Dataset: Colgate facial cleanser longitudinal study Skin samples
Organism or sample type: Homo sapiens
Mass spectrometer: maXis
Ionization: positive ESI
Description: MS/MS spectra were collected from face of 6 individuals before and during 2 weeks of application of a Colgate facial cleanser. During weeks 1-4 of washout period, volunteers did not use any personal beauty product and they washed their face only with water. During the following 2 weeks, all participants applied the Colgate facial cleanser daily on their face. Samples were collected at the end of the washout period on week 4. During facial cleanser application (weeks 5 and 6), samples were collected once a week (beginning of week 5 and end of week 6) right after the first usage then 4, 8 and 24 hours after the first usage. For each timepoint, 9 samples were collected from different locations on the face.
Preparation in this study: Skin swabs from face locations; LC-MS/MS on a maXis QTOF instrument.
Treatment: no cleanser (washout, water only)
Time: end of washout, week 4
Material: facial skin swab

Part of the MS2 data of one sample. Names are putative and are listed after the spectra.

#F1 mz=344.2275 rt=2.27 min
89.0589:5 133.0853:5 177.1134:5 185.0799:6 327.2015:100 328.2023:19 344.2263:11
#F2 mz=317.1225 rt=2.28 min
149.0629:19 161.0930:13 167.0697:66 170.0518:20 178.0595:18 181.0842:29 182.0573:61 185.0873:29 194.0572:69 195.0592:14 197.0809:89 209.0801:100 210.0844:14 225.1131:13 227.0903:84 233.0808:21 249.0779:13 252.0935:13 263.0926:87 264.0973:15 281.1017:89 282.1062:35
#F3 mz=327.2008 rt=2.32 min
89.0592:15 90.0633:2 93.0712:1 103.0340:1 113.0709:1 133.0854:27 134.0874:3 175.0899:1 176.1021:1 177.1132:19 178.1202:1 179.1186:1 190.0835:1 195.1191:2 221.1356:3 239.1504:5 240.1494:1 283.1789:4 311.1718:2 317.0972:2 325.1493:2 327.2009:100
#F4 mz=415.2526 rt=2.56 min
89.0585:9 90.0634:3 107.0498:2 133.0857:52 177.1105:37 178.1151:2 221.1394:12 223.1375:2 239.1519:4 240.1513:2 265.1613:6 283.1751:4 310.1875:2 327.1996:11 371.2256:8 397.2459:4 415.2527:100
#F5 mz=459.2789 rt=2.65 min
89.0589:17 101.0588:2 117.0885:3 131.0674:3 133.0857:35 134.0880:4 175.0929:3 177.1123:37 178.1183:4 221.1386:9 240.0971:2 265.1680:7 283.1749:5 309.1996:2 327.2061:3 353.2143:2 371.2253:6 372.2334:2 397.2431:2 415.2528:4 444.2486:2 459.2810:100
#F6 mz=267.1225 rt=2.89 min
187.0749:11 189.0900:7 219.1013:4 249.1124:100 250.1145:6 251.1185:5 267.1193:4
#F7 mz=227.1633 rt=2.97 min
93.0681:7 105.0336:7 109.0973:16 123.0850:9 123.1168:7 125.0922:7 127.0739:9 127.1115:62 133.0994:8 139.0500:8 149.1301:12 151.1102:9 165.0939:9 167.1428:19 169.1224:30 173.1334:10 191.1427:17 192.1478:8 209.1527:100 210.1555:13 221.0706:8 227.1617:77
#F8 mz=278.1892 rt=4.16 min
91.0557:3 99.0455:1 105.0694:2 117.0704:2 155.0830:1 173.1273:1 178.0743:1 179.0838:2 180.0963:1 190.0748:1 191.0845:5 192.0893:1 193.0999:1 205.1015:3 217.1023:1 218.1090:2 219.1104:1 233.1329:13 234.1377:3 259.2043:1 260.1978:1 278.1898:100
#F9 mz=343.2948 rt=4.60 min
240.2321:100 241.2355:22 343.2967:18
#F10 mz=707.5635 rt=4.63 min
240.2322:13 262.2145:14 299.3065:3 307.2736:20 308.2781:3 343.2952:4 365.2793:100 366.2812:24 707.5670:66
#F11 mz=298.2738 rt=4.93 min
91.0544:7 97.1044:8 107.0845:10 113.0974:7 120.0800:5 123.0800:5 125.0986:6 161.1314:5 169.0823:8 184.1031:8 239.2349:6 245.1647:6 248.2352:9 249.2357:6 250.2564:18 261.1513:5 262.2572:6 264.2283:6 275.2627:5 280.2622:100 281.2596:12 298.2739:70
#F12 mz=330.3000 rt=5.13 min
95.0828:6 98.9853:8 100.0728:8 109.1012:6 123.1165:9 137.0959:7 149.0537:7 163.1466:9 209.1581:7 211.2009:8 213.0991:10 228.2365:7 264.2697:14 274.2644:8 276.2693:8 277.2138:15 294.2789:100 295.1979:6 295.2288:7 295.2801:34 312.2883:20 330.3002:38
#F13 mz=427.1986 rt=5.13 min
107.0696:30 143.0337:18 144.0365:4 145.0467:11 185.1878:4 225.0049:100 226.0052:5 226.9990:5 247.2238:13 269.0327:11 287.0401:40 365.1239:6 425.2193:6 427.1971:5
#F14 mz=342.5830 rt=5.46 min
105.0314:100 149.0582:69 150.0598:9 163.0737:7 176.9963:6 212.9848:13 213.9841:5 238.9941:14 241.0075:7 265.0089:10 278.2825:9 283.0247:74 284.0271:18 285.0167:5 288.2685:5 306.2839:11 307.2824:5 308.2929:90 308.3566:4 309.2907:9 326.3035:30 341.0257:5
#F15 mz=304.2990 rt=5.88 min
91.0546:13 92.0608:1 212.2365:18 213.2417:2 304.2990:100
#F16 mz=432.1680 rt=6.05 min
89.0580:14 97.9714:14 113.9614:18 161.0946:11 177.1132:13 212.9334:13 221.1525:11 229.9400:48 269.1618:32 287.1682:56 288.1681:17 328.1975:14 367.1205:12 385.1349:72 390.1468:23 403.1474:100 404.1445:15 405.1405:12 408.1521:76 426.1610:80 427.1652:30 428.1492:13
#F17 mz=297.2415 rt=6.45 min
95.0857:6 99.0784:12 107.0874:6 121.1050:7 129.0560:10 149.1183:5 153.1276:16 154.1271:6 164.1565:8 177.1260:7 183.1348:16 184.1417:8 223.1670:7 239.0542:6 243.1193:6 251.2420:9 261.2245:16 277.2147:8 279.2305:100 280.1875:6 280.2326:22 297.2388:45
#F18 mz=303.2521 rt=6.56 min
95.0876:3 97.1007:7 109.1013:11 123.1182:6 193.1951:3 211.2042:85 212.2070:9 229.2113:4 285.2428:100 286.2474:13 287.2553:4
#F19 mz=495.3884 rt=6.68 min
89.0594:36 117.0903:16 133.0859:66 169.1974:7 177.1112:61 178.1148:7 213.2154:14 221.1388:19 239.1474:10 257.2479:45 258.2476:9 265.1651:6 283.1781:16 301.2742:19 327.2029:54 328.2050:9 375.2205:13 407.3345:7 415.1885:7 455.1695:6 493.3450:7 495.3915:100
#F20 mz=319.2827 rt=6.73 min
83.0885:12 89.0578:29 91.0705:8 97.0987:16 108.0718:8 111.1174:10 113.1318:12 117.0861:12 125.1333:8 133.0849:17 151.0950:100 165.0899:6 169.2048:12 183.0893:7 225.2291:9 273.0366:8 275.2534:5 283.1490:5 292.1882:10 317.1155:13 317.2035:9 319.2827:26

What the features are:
F1 (344.2275): Best structure, with high confidence: heptaethylene glycol, OCCOCCOCCOCCOCCOCCOCCO (C14H30O8, [M+NH4]+).
Annotated peaks: 89.0589: C4H9O2+ (*CCOCCO); 133.0853: C6H13O3+ (*CCOCCOCCO); 185.0799: C9H13O4+; 327.2015: C14H31O8+; 344.2263: C14H34NO8+ precursor
Possible structures for C14H30O8 [M+NH4]+ (probability): heptaethylene glycol, OCCOCCOCCOCCOCCOCCOCCO (0.96); not listed (0.04)
F2 (317.1225): C14H21O8+; most likely C14H20O8 as [M+H]+. No structure assigned.
Annotated peaks: 167.0697: C9H11O3+; 181.0842: C10H13O3+; 197.0809: C10H13O4+; 209.0801: C11H13O4+; 225.1131: C12H17O4+; 227.0903: C11H15O5+; 233.0808: C13H13O4+; 263.0926: C14H15O5+; 281.1017: C14H17O6+
F3 (327.2008): The ion is C14H31O8+. Class: Organooxygen compounds. May be an in-source fragment.
Annotated peaks: 89.0592: C4H9O2+; 133.0854: C6H13O3+; 177.1132: C8H17O4+; 239.1504: C10H23O6+; 311.1718: C13H27O8+; 327.2009: C14H31O8+ precursor
F4 (415.2526): [M+H]+ of C18H38O10. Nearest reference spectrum Nonaethylene glycol, C(COCCOCCOCCOCCOCCOCCOCCO)OCCO; the fit is partial, so an isomer is as likely.
Annotated peaks: 89.0585: C4H9O2+; 133.0857: C6H13O3+; 177.1105: C8H17O4+; 221.1394: C10H21O5+; 283.1751: C12H27O7+; 327.1996: C14H31O8+; 371.2256: C16H35O9+; 415.2527: C18H39O10+ precursor
F5 (459.2789): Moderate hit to decaethylene glycol, OCCOCCOCCOCCOCCOCCOCCOCCOCCOCCO; C20H42O11 as [M+H]+. The formula is firmer than the structure.
Annotated peaks: 89.0589: C4H9O2+; 133.0857: C6H13O3+; 177.1123: C8H17O4+; 221.1386: C10H21O5+; 283.1749: C12H27O7+; 353.2143: C16H33O8+; 371.2253: C16H35O9+; 397.2431: C18H37O9+; 415.2528: C18H39O10+; 459.2810: C20H43O11+ precursor
F6 (267.1225): C14H19O5+; most likely C14H18O5 as [M+H]+. No structure assigned.
Annotated peaks: 187.0749: C12H11O2+; 189.0900: C12H13O2+; 249.1124: C14H17O4+; 267.1193: C14H19O5+ precursor
F7 (227.1633): C13H23O3+; most likely C13H22O3 as [M+H]+. No structure assigned.
Annotated peaks: 105.0336: C7H5O+; 123.1168: C9H15+; 127.0739: C7H11O2+; 127.1115: C8H15O+; 151.1102: C10H15O+; 167.1428: C11H19O+; 169.1224: C10H17O2+; 173.1334: C13H17+; 191.1427: C13H19O+; 209.1527: C13H21O2+; 227.1617: C13H23O3+ precursor
Possible structures for C13H22O3 [M+H]+ (probability): 6,6-dimethyl-2,5,10-undecanetrione, CC(=O)CCCC(C)(C)C(=O)CCC(C)=O (0.24); not listed (0.76)
F8 (278.1892): The ion is C20H24N+. Class: Dibenzocycloheptenes.
Annotated peaks: 105.0694: C8H9+; 117.0704: C9H9+; 179.0838: C14H11+; 191.0845: C15H11+; 193.0999: C15H13+; 205.1015: C16H13+; 233.1329: C18H17+; 278.1898: C20H24N+ precursor
F9 (343.2948): The ion is C19H39N2O3+. Class: Carboxylic acids and derivatives.
Annotated peaks: 240.2321: C15H30NO+; 343.2967: C19H39N2O3+ precursor
F10 (707.5635): The ion is C38H76N4NaO6+. Class: Carboxylic acids and derivatives.
Annotated peaks: 240.2322: C15H30NO+; 707.5670: C38H76N4NaO6+ precursor
F11 (298.2738): C18H36NO2+; most likely C18H35NO2 as [M+H]+. No structure assigned.
Annotated peaks: 91.0544: C7H7+; 107.0845: C8H11+; 120.0800: C8H10N+; 123.0800: C8H11O+; 161.1314: C12H17+; 239.2349: C16H31O+; 248.2352: C17H30N+; 280.2622: C18H34NO+; 298.2739: C18H36NO2+ precursor
F12 (330.3000): The ion is C19H40NO3+.
Annotated peaks: 109.1012: C8H13+; 123.1165: C9H15+; 137.0959: C9H13O+; 163.1466: C12H19+; 264.2697: C18H34N+; 276.2693: C19H34N+; 294.2789: C19H36NO+; 312.2883: C19H38NO2+; 330.3002: C19H40NO3+ precursor
F13 (427.1986): C18H35O9S+; most likely C18H34O9S as [M+H]+. No structure assigned.
Annotated peaks: 107.0696: C4H11O3+; 143.0337: C6H7O4+; 225.0049: C6H9O7S+; 269.0327: C8H13O8S+; 365.1239: C15H25O8S+; 427.1971: C18H35O9S+ precursor
Possible structures for C18H34O9S [M+H]+ (probability): CCCCCCCCCCOCCOCCOC(=O)CC(C(=O)O)S(=O)(=O)O (in silico) (0.09); CCCCCCCCCCOCCOCCOC(=O)C(CC(=O)O)S(=O)(=O)O (in silico) (0.09); not listed (0.82)
F14 (342.5830): Unknown.
F15 (304.2990): Benzododecinium, CCCCCCCCCCCC[N+](C)(C)Cc1ccccc1 or a close isomer (C21H38N, [M]+). Class: Benzene and substituted derivatives.
Annotated peaks: 91.0546: C7H7+; 212.2365: C14H30N+; 304.2990: C21H38N+ precursor
Possible structures for C21H38N [M]+ (probability): Benzododecinium, CCCCCCCCCCCC[N+](C)(C)Cc1ccccc1 (0.97); not listed (0.03)
F16 (432.1680): No confident match or formula.
F17 (297.2415): C18H33O3+; most likely C18H32O3 as [M+H]+. No structure assigned.
Annotated peaks: 95.0857: C7H11+; 149.1183: C7H17O3+; 153.1276: C10H17O+; 223.1670: C14H23O2+; 279.2305: C18H31O2+; 297.2388: C18H33O3+ precursor
F18 (303.2521): Tentative: MG 14:0 (C17H34O4, [M+H]+). Class: monoacylglycerol.
Annotated peaks: 97.1007: C7H13+; 109.1013: C8H13+; 193.1951: C14H25+; 211.2042: C14H27O+; 285.2428: C17H33O3+
F19 (495.3884): C26H55O8+; most likely C26H54O8 as [M+H]+. No structure assigned. Class: Organooxygen compounds.
Annotated peaks: 89.0594: C4H9O2+; 117.0903: C6H13O2+; 133.0859: C6H13O3+; 177.1112: C8H17O4+; 221.1388: C10H21O5+; 239.1474: C10H23O6+; 257.2479: C16H33O2+; 265.1651: C12H25O6+; 301.2742: C18H37O3+; 327.2029: C14H31O8+; 407.3345: C22H47O6+; 495.3915: C26H55O8+ precursor
Possible structures for C26H54O8 [M+H]+ (probability): Dodecylheptaglycol, CCCCCCCCCCCCOCCOCCOCCOCCOCCOCCOCCO (0.48); not listed (0.52)
F20 (319.2827): C18H39O4+; most likely C18H38O4 as [M+H]+. No structure assigned. Class: Organooxygen compounds.
Annotated peaks: 111.1174: C8H15+; 113.1318: C8H17+; 125.1333: C9H17+; 151.0950: C6H15O4+; 319.2827: C18H39O4+ precursor
Possible structures for C18H38O4 [M+H]+ (probability): Triethylene Glycol Monododecyl Ether, CCCCCCCCCCCCOCCOCCOCCO (0.18); not listed (0.82)
